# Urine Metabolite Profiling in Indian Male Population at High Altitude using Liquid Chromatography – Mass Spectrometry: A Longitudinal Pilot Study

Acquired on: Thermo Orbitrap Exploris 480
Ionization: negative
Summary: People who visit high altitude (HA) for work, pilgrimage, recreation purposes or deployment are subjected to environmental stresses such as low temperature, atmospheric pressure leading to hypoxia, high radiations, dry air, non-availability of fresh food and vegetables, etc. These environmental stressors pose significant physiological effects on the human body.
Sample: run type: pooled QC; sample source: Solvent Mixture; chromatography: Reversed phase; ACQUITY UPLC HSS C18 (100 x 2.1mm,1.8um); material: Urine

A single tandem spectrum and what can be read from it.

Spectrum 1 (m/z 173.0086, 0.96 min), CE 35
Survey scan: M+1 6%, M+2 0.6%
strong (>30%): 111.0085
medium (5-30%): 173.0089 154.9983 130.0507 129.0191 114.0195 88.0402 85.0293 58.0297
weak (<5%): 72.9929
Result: Fragments: 129.0191 C5H5O4-, 111.0085 C5H3O3-, 85.0293 C4H5O2-, 72.9929 C2HO3-. The ion is C6H5O6-.
